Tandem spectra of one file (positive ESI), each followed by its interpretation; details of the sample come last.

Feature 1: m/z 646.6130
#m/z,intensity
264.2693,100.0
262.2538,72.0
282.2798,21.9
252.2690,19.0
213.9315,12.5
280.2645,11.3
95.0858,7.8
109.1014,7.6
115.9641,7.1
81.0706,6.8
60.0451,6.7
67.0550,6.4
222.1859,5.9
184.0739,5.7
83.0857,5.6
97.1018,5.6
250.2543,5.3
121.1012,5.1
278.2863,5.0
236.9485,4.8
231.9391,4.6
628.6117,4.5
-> ceramide; Cer 42:3;O2; C42H79NO3; [M+H]+. It comes off at 13.6 min.
Peak assignments: 60.0451 = C2H6NO+ | 67.0550 = C5H7+ | 81.0706 = C6H9+ | 83.0857 = C6H11+ | 95.0858 = C7H11+ | 97.1018 = C7H13+ | 109.1014 = C8H13+ | 121.1012 = C9H13+ | 222.1859 = C14H24NO+ | 250.2543 = C17H32N+ | 252.2690 = C17H34N+ | 262.2538 = C18H32N+ | 264.2693 = C18H34N+ | 278.2863 = C19H36N+ | 280.2645 = C18H34NO+ | 282.2798 = C18H36NO+

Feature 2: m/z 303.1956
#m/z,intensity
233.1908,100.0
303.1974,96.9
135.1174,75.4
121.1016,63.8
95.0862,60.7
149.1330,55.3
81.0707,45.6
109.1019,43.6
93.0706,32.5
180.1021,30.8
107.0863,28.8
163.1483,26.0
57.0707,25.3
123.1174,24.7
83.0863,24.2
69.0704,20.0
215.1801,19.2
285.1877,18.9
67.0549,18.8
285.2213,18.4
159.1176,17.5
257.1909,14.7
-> The ion is C19H27O3+. It comes off at 13.5 min.
Peak assignments: 57.0707 = C4H9+ | 67.0549 = C5H7+ | 69.0704 = C5H9+ | 81.0707 = C6H9+ | 83.0863 = C6H11+ | 93.0706 = C7H9+ | 95.0862 = C7H11+ | 107.0863 = C8H11+ loss of C11H16O3 | 109.1019 = C8H13+ loss of C11H14O3 | 121.1016 = C9H13+ loss of C10H14O3 | 123.1174 = C9H15+ loss of C10H12O3 | 135.1174 = C10H15+ loss of C9H12O3 | 149.1330 = C11H17+ loss of C8H10O3 | 159.1176 = C12H15+ loss of C7H12O3 | 163.1483 = C12H19+ loss of C7H8O3 | 215.1801 = C16H23+ loss of C3H4O3 | 233.1908 = C16H25O+ loss of C3H2O2 | 257.1909 = C18H25O+ loss of CH2O2 | 303.1974 = C19H27O3+ precursor

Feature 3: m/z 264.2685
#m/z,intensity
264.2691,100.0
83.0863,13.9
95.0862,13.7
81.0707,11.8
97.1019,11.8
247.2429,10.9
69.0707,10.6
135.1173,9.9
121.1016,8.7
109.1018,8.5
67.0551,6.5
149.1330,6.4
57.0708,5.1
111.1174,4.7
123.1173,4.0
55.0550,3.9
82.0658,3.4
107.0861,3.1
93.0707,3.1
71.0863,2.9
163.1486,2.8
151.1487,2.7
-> The ion is C18H34N+. It comes off at 13.5 min.
Peak assignments: 55.0550 = C4H7+ | 57.0708 = C4H9+ | 67.0551 = C5H7+ loss of C13H27N | 69.0707 = C5H9+ loss of C13H25N | 71.0863 = C5H11+ loss of C13H23N | 81.0707 = C6H9+ loss of C12H25N | 82.0658 = C5H8N+ loss of C13H26 | 83.0863 = C6H11+ loss of C12H23N | 93.0707 = C7H9+ loss of C11H25N | 95.0862 = C7H11+ loss of C11H23N | 97.1019 = C7H13+ loss of C11H21N | 107.0861 = C8H11+ loss of C10H23N | 109.1018 = C8H13+ loss of C10H21N | 111.1174 = C8H15+ loss of C10H19N | 121.1016 = C9H13+ loss of C9H21N | 123.1173 = C9H15+ loss of C9H19N | 135.1173 = C10H15+ loss of C8H19N | 149.1330 = C11H17+ loss of C7H17N | 151.1487 = C11H19+ loss of C7H15N | 163.1486 = C12H19+ loss of C6H15N | 247.2429 = C18H31+ loss of NH3 | 264.2691 = C18H34N+ precursor

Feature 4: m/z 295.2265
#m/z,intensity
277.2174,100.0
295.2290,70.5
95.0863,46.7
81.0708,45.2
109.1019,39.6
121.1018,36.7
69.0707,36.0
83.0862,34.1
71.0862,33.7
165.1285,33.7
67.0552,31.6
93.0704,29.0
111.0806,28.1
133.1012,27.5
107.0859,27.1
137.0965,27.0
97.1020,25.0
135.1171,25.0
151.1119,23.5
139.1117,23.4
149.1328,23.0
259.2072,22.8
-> [M+H]+ of C18H30O3. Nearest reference: FA 18:3;O; the fit is partial. It comes off at 13.5 min.
Peak assignments: 67.0552 = C5H7+ | 69.0707 = C5H9+ | 71.0862 = C5H11+ | 81.0708 = C6H9+ | 83.0862 = C6H11+ | 93.0704 = C7H9+ | 95.0863 = C7H11+ | 97.1020 = C7H13+ loss of C11H18O3 | 107.0859 = C8H11+ loss of C10H20O3 | 109.1019 = C8H13+ loss of C10H18O3 | 111.0806 = C7H11O+ loss of C11H20O2 | 121.1018 = C9H13+ loss of C9H18O3 | 133.1012 = C10H13+ loss of C8H18O3 | 135.1171 = C10H15+ loss of C8H16O3 | 137.0965 = C9H13O+ loss of C9H18O2 | 149.1328 = C11H17+ loss of C7H14O3 | 151.1119 = C10H15O+ loss of C8H16O2 | 165.1285 = C11H17O+ loss of C7H14O2 | 259.2072 = C18H27O+ loss of 2 H2O | 277.2174 = C18H29O2+ loss of H2O | 295.2290 = C18H31O3+ precursor

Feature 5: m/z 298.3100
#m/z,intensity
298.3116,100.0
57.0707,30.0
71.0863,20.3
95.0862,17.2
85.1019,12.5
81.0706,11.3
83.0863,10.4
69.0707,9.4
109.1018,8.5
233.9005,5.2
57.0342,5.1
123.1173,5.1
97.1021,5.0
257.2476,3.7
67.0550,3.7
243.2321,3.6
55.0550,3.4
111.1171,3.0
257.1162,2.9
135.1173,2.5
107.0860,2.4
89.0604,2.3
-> The ion is C19H40NO+. It comes off at 13.5 min.
Peak assignments: 55.0550 = C4H7+ | 57.0342 = C3H5O+ | 57.0707 = C4H9+ | 67.0550 = C5H7+ | 69.0707 = C5H9+ | 71.0863 = C5H11+ | 81.0706 = C6H9+ | 83.0863 = C6H11+ | 85.1019 = C6H13+ | 95.0862 = C7H11+ | 97.1021 = C7H13+ | 107.0860 = C8H11+ loss of C11H29NO | 109.1018 = C8H13+ loss of C11H27NO | 111.1171 = C8H15+ loss of C11H25NO | 123.1173 = C9H15+ loss of C10H25NO | 135.1173 = C10H15+ loss of C9H25NO | 298.3116 = C19H40NO+ precursor

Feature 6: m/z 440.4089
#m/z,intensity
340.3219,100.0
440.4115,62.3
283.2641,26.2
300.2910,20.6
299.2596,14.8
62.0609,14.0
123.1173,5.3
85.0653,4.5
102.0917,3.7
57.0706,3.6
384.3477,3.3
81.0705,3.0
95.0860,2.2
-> Likely formula C27H53NO3 ([M+H]+, ion C27H54NO3+). Likely class: Fatty Acyls. It comes off at 13.6 min.
Candidates for C27H53NO3 [M+H]+, with the chance of each: CCCCCCCCCCCCCCCC(=O)OCCN1C(C)(C)CC(O)CC1(C)C (in silico) (20%) | something else (80%)
Peak assignments: 62.0609 = C2H8NO+ | 85.0653 = C5H9O+ | 123.1173 = C9H15+ | 283.2641 = C18H35O2+ loss of C9H19NO | 299.2596 = C18H35O3+ loss of C9H19N | 300.2910 = C18H38NO2+ loss of C9H16O | 340.3219 = C21H42NO2+ loss of C6H12O | 440.4115 = C27H54NO3+ precursor

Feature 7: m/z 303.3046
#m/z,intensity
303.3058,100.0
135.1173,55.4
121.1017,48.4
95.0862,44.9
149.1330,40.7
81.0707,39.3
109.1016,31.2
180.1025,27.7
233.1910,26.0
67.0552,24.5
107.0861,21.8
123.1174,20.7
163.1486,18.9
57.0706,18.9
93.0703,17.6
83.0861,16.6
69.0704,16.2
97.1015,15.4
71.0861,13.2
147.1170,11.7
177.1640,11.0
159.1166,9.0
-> The ion is C22H39+. It comes off at 13.5 min.
Candidates for C22H40O [M+H-H2O]+, with the chance of each: 2-ethyl-3-[(2Z,5Z)-octadeca-2,5-dienyl]oxirane, CCCCCCCCCCCCC=CCC=CCC1OC1CC (5%) | CCC=CCC=CCC=CC(O)CCCCCCCCCCC (in silico) (3%) | 2-dodecyl-3-[(2Z,5Z)-octa-2,5-dienyl]oxirane, CCC=CCC=CCC1OC1CCCCCCCCCCCC (3%) | something else (89%)
Peak assignments: 57.0706 = C4H9+ | 67.0552 = C5H7+ | 69.0704 = C5H9+ | 71.0861 = C5H11+ | 81.0707 = C6H9+ | 83.0861 = C6H11+ | 93.0703 = C7H9+ | 95.0862 = C7H11+ | 97.1015 = C7H13+ | 107.0861 = C8H11+ loss of C14H28 | 109.1016 = C8H13+ loss of C14H26 | 121.1017 = C9H13+ loss of C13H26 | 123.1174 = C9H15+ loss of C13H24 | 135.1173 = C10H15+ loss of C12H24 | 147.1170 = C11H15+ loss of C11H24 | 149.1330 = C11H17+ loss of C11H22 | 163.1486 = C12H19+ loss of C10H20 | 177.1640 = C13H21+ loss of C9H18 | 303.3058 = C22H39+ precursor

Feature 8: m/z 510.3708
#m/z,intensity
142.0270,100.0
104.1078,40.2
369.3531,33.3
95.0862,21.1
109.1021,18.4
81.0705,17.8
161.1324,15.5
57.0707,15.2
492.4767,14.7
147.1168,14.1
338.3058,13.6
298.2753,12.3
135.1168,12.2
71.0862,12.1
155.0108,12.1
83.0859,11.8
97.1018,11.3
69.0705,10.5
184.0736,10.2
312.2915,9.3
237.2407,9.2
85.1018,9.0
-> The ion is C29H53NO4P+. Likely class: Steroids and steroid derivatives. It comes off at 13.6 min.
Peak assignments: 57.0707 = C4H9+ | 69.0705 = C5H9+ | 71.0862 = C5H11+ | 81.0705 = C6H9+ | 83.0859 = C6H11+ | 85.1018 = C6H13+ | 95.0862 = C7H11+ | 97.1018 = C7H13+ | 104.1078 = C5H14NO+ | 109.1021 = C8H13+ | 135.1168 = C10H15+ | 142.0270 = C2H9NO4P+ | 147.1168 = C11H15+ | 161.1324 = C12H17+ | 184.0736 = C5H15NO4P+ | 369.3531 = C27H45+ loss of C2H8NO4P

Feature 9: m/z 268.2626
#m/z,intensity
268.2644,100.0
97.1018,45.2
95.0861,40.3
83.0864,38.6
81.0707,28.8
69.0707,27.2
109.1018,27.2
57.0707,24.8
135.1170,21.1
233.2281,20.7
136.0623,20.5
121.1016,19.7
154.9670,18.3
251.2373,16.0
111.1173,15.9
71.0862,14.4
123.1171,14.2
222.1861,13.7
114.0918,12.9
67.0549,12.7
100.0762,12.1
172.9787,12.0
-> The ion is C17H34NO+. It comes off at 13.6 min.
Peak assignments: 57.0707 = C4H9+ | 67.0549 = C5H7+ | 69.0707 = C5H9+ loss of C12H25NO | 71.0862 = C5H11+ loss of C12H23NO | 81.0707 = C6H9+ loss of C11H25NO | 83.0864 = C6H11+ loss of C11H23NO | 95.0861 = C7H11+ loss of C10H23NO | 97.1018 = C7H13+ loss of C10H21NO | 100.0762 = C5H10NO+ loss of C12H24 | 109.1018 = C8H13+ loss of C9H21NO | 111.1173 = C8H15+ loss of C9H19NO | 114.0918 = C6H12NO+ loss of C11H22 | 121.1016 = C9H13+ loss of C8H21NO | 123.1171 = C9H15+ loss of C8H19NO | 135.1170 = C10H15+ loss of C7H19NO | 233.2281 = C17H29+ loss of H2O + NH3 | 251.2373 = C17H31O+ loss of NH3 | 268.2644 = C17H34NO+ precursor

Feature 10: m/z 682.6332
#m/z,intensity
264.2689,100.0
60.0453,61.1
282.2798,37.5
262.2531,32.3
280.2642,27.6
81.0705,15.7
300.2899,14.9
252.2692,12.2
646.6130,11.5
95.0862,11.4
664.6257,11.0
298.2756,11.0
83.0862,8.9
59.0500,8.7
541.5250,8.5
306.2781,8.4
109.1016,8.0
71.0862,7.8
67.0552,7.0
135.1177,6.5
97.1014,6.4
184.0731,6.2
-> Likely formula C42H83NO5 ([M+H]+, ion C42H84NO5+). Likely class: Sphingolipids. It comes off at 13.5 min.
Peak assignments: 59.0500 = C3H7O+ | 60.0453 = C2H6NO+ | 67.0552 = C5H7+ | 71.0862 = C5H11+ | 81.0705 = C6H9+ | 83.0862 = C6H11+ | 95.0862 = C7H11+ | 97.1014 = C7H13+ | 109.1016 = C8H13+ | 135.1177 = C10H15+ | 252.2692 = C17H34N+ | 264.2689 = C18H34N+ | 280.2642 = C18H34NO+ | 282.2798 = C18H36NO+ | 298.2756 = C18H36NO2+ | 664.6257 = C42H82NO4+ loss of H2O

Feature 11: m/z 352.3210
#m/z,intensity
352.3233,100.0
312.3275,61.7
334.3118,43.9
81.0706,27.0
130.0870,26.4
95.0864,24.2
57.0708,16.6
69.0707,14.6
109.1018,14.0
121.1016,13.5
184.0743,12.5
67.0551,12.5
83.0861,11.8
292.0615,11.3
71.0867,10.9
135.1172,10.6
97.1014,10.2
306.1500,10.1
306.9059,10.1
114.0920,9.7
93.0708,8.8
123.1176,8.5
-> The ion is C22H42NO2+. It comes off at 13.5 min.
Peak assignments: 57.0708 = C4H9+ | 67.0551 = C5H7+ | 69.0707 = C5H9+ | 71.0867 = C5H11+ | 81.0706 = C6H9+ | 83.0861 = C6H11+ | 93.0708 = C7H9+ | 95.0864 = C7H11+ | 97.1014 = C7H13+ | 109.1018 = C8H13+ | 114.0920 = C6H12NO+ | 121.1016 = C9H13+ | 123.1176 = C9H15+ | 130.0870 = C6H12NO2+ | 135.1172 = C10H15+ | 334.3118 = C22H40NO+ loss of H2O | 352.3233 = C22H42NO2+ precursor

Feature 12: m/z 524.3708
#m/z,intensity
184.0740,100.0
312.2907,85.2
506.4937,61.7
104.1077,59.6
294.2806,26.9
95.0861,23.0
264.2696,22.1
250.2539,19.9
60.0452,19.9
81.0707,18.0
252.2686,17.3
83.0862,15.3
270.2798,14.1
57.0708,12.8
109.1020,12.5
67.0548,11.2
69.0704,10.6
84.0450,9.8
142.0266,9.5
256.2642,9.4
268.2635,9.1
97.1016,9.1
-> Level 3: LPC 18:0 | C26H54NO7P | [M+H]+. It comes off at 13.5 min.
Peak assignments: 57.0708 = C4H9+ | 60.0452 = C2H6NO+ | 67.0548 = C5H7+ | 69.0704 = C5H9+ | 81.0707 = C6H9+ | 83.0862 = C6H11+ | 84.0450 = C4H6NO+ | 95.0861 = C7H11+ | 97.1016 = C7H13+ | 104.1077 = C5H14NO+ | 109.1020 = C8H13+ | 142.0266 = C2H9NO4P+ | 184.0740 = C5H15NO4P+ | 250.2539 = C17H32N+ | 256.2642 = C16H34NO+ | 264.2696 = C18H34N+ | 270.2798 = C17H36NO+ | 294.2806 = C19H36NO+ | 312.2907 = C19H38NO2+

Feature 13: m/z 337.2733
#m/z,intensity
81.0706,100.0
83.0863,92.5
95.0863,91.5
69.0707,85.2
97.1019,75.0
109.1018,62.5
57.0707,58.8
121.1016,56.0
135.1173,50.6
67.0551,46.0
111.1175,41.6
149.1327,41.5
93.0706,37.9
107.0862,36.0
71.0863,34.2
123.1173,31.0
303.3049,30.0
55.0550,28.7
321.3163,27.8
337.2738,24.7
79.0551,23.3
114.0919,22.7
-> The ion is C21H37O3+. May be an in-source fragment. It comes off at 13.5 min.
Peak assignments: 55.0550 = C4H7+ | 57.0707 = C4H9+ | 67.0551 = C5H7+ | 69.0707 = C5H9+ | 71.0863 = C5H11+ | 79.0551 = C6H7+ | 81.0706 = C6H9+ | 83.0863 = C6H11+ | 93.0706 = C7H9+ | 95.0863 = C7H11+ | 97.1019 = C7H13+ | 107.0862 = C8H11+ | 109.1018 = C8H13+ | 111.1175 = C8H15+ | 121.1016 = C9H13+ | 123.1173 = C9H15+ | 135.1173 = C10H15+ | 149.1327 = C11H17+ loss of C10H20O3 | 337.2738 = C21H37O3+ precursor

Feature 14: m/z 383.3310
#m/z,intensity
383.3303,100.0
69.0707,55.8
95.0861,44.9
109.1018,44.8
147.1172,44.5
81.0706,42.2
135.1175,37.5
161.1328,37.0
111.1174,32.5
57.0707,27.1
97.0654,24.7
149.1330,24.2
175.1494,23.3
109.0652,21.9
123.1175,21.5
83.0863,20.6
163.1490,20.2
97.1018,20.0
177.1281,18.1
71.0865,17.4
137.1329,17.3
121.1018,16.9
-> The ion is C27H43O+. Likely class: Steroids and steroid derivatives. It comes off at 13.5 min.
Peak assignments: 57.0707 = C4H9+ | 69.0707 = C5H9+ | 71.0865 = C5H11+ | 81.0706 = C6H9+ | 83.0863 = C6H11+ | 95.0861 = C7H11+ | 97.0654 = C6H9O+ | 97.1018 = C7H13+ | 109.0652 = C7H9O+ | 109.1018 = C8H13+ | 111.1174 = C8H15+ | 121.1018 = C9H13+ | 123.1175 = C9H15+ | 135.1175 = C10H15+ | 137.1329 = C10H17+ | 147.1172 = C11H15+ | 149.1330 = C11H17+ | 161.1328 = C12H17+ | 163.1490 = C12H19+ | 175.1494 = C13H19+ | 177.1281 = C12H17O+ | 383.3303 = C27H43O+ precursor

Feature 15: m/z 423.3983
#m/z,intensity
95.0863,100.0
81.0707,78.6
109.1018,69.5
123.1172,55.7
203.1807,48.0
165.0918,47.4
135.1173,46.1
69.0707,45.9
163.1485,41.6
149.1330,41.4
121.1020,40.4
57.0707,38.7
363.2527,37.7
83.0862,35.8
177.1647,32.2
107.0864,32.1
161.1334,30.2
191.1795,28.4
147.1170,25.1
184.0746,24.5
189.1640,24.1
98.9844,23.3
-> The ion is C31H51+. It comes off at 13.5 min.
Peak assignments: 57.0707 = C4H9+ | 69.0707 = C5H9+ | 81.0707 = C6H9+ | 83.0862 = C6H11+ | 95.0863 = C7H11+ | 107.0864 = C8H11+ | 109.1018 = C8H13+ | 121.1020 = C9H13+ | 123.1172 = C9H15+ | 135.1173 = C10H15+ | 147.1170 = C11H15+ | 149.1330 = C11H17+ | 161.1334 = C12H17+ | 163.1485 = C12H19+ | 177.1647 = C13H21+ | 189.1640 = C14H21+ | 191.1795 = C14H23+ | 203.1807 = C15H23+

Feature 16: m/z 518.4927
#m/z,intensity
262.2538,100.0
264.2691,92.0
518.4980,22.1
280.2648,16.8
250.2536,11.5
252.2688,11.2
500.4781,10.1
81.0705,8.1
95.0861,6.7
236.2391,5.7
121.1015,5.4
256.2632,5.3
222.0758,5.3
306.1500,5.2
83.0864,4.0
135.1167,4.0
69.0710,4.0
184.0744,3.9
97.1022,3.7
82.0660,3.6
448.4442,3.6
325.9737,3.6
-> The ion is C34H64NO2+. Likely class: Sphingolipids. It comes off at 13.6 min.
Peak assignments: 81.0705 = C6H9+ | 83.0864 = C6H11+ | 95.0861 = C7H11+ | 121.1015 = C9H13+ | 135.1167 = C10H15+ | 236.2391 = C16H30N+ | 250.2536 = C17H32N+ | 252.2688 = C17H34N+ | 262.2538 = C18H32N+ | 264.2691 = C18H34N+ | 280.2648 = C18H34NO+ | 518.4980 = C34H64NO2+ precursor

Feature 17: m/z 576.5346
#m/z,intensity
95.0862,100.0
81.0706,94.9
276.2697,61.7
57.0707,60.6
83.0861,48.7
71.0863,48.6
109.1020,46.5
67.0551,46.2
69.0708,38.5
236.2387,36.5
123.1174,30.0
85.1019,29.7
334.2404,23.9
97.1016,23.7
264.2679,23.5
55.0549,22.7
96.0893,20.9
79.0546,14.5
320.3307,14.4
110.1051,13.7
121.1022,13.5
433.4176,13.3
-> The ion is C37H70NO3+. It comes off at 13.6 min.
Peak assignments: 55.0549 = C4H7+ | 57.0707 = C4H9+ | 67.0551 = C5H7+ | 69.0708 = C5H9+ | 71.0863 = C5H11+ | 79.0546 = C6H7+ | 81.0706 = C6H9+ | 83.0861 = C6H11+ | 85.1019 = C6H13+ | 95.0862 = C7H11+ | 97.1016 = C7H13+ | 109.1020 = C8H13+ | 121.1022 = C9H13+ | 123.1174 = C9H15+ | 236.2387 = C16H30N+ | 276.2697 = C19H34N+

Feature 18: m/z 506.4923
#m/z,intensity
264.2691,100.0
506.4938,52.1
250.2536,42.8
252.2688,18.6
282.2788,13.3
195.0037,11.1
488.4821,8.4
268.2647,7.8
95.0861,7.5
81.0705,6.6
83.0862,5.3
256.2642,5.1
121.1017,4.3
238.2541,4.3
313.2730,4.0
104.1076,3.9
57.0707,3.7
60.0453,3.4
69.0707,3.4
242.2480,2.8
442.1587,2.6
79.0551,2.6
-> The ion is C33H64NO2+. Likely class: Sphingolipids. It comes off at 13.5 min.
Peak assignments: 81.0705 = C6H9+ | 83.0862 = C6H11+ | 95.0861 = C7H11+ | 121.1017 = C9H13+ | 238.2541 = C16H32N+ | 250.2536 = C17H32N+ | 252.2688 = C17H34N+ | 256.2642 = C16H34NO+ | 264.2691 = C18H34N+ | 268.2647 = C17H34NO+ | 506.4938 = C33H64NO2+ precursor

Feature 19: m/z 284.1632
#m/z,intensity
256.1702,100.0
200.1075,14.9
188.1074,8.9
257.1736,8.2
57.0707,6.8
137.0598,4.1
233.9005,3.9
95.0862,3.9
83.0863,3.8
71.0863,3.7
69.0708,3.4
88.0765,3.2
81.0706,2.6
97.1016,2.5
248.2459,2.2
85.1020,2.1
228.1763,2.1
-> The ion is C18H22NO2+. It comes off at 13.6 min.
Peak assignments: 57.0707 = C4H9+ | 137.0598 = C8H9O2+ loss of C10H13N | 188.1074 = C12H14NO+ loss of C6H8O | 200.1075 = C13H14NO+ loss of C5H8O | 256.1702 = C17H22NO+ loss of CO

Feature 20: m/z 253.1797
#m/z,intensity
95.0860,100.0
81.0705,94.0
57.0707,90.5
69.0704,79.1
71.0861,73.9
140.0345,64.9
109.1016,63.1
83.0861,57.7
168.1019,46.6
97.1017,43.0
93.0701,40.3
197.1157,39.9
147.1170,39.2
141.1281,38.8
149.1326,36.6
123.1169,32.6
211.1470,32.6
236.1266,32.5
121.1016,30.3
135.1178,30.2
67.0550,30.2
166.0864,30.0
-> The ion is C15H25O3+. It comes off at 13.6 min.
Peak assignments: 57.0707 = C4H9+ loss of C11H16O3 | 67.0550 = C5H7+ loss of C10H18O3 | 69.0704 = C5H9+ loss of C10H16O3 | 71.0861 = C5H11+ loss of C10H14O3 | 81.0705 = C6H9+ loss of C9H16O3 | 83.0861 = C6H11+ loss of C9H14O3 | 93.0701 = C7H9+ loss of C8H16O3 | 95.0860 = C7H11+ loss of C8H14O3 | 97.1017 = C7H13+ loss of C8H12O3 | 109.1016 = C8H13+ loss of C7H12O3 | 121.1016 = C9H13+ loss of C6H12O3 | 123.1169 = C9H15+ loss of C6H10O3 | 135.1178 = C10H15+ loss of C5H10O3 | 141.1281 = C9H17O+ loss of C6H8O2 | 147.1170 = C11H15+ loss of C4H10O3 | 149.1326 = C11H17+ loss of C4H8O3

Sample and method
Source given for the study: cereal vinegar sediment (food)
Mass spectrometer: Q Exactive HF-X
Preparation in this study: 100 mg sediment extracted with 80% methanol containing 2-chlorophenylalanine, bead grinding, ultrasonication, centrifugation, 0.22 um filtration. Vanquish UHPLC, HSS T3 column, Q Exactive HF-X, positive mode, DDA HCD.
Method: positive mode, HSS T3, Q Exactive HF-X
Material: cereal vinegar sediment
Extract: 80% methanol
Title: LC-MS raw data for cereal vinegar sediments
